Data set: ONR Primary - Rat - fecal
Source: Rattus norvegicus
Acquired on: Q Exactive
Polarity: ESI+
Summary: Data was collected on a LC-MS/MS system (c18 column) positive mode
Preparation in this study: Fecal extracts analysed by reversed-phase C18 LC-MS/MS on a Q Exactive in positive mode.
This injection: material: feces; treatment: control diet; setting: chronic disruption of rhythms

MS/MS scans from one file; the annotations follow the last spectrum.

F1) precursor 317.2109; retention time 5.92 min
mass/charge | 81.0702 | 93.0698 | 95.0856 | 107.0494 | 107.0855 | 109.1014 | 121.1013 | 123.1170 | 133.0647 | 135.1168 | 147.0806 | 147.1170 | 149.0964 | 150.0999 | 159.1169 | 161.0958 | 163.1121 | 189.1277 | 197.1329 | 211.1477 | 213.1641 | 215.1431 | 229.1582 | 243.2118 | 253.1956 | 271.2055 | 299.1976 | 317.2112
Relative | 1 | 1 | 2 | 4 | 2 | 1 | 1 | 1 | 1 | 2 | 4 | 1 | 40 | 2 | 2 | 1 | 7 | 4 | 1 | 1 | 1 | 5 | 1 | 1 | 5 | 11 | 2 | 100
label | - | - | C7H11+ | C7H7O+ | C8H11+ | - | - | - | - | C10H15+ | C10H11O+ | - | C10H13O+ | - | C12H15+ | - | C11H15O+ | C13H17O+ | - | - | - | C15H19O+ | - | - | C19H25+ | C19H27O+ | - | C20H29O3+ precursor
F2) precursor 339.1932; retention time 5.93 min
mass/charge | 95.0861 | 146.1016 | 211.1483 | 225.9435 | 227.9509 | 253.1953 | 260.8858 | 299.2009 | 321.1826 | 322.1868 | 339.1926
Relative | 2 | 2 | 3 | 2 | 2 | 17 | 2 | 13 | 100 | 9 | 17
label | - | - | - | - | - | C19H25+ | - | C20H27O2+ | C20H26NaO2+ | - | C20H28NaO3+ precursor
F3) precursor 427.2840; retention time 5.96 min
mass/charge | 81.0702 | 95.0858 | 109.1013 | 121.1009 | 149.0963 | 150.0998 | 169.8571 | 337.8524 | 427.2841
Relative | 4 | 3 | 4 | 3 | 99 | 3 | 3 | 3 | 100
label | - | - | - | - | C10H13O+ | - | - | - | C27H39O4+ precursor
F4) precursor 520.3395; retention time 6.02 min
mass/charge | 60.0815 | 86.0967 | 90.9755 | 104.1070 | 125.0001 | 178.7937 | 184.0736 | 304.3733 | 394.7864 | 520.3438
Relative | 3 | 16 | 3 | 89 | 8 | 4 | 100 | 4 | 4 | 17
label | - | C5H12N+ | - | C5H14NO+ | C2H6O4P+ | - | C5H15NO4P+ | - | - | C26H51NO7P+ precursor
F5) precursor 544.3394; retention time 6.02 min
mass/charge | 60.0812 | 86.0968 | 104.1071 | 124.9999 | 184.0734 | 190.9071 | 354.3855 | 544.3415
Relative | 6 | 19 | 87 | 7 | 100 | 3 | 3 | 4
label | C3H10N+ | C5H12N+ | C5H14NO+ | C2H6O4P+ | C5H15NO4P+ | - | - | C28H51NO7P+ precursor
F6) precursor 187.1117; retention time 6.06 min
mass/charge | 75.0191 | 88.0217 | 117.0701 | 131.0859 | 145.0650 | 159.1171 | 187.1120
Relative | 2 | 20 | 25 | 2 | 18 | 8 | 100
label | - | - | C9H9+ | C10H11+ | C10H9O+ | C12H15+ | C13H15O+ precursor
F7) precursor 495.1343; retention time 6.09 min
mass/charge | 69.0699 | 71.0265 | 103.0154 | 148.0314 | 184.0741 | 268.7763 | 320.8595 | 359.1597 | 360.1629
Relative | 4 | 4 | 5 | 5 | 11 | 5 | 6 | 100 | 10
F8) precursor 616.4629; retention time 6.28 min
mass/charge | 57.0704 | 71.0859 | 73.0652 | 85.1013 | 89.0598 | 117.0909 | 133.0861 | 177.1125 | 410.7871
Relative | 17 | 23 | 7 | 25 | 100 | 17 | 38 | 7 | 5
label | C4H9+ | C5H11+ | C4H9O+ | C6H13+ | C4H9O2+ | C6H13O2+ | C6H13O3+ | C8H17O4+ | -

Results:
F1 (317.2109): Ion formula C20H29O3+; adduct and structure open. Class: Prenol lipids.
F2 (339.1932): Ion C20H28NaO3+, likely [M+Na]+ of C20H28O3; structure open.
Chance of each structure for C20H28O3 [M+Na]+: CC(C)(O)c1ccc2c(c1)CCC1C(C)(C(=O)O)CCCC21C, p=47%; CC(C)c1ccc2c(c1)C(O)CC1C(C)(C(=O)O)CCCC21C, p=10%; none of these, p=43%
F3 (427.2840): Best ion formula, uncertain: C27H39O4+.
F4 (520.3395): Fragments are those of a lysophosphatidylcholine. Mass fits LPC 18:2, C26H50NO7P, as [M+H]+.
F5 (544.3394): LPC 20:4, C28H50NO7P, [M+H]+; lysophosphatidylcholine by its class-specific fragments.
F6 (187.1117): Ion formula C13H15O+; adduct and structure open.
F7 (495.1343): Unassigned.
F8 (616.4629): Ion C30H66NO11+, likely [M+NH4]+ of C30H62O11; structure open. Class: Organooxygen compounds.
Chance of each structure for C30H62O11 [M+NH4]+: CCCCCCCCCCOCCOCCOCCOCCOCCOCCOCCOCCOCCOCCO, p=46%; none of these, p=54%
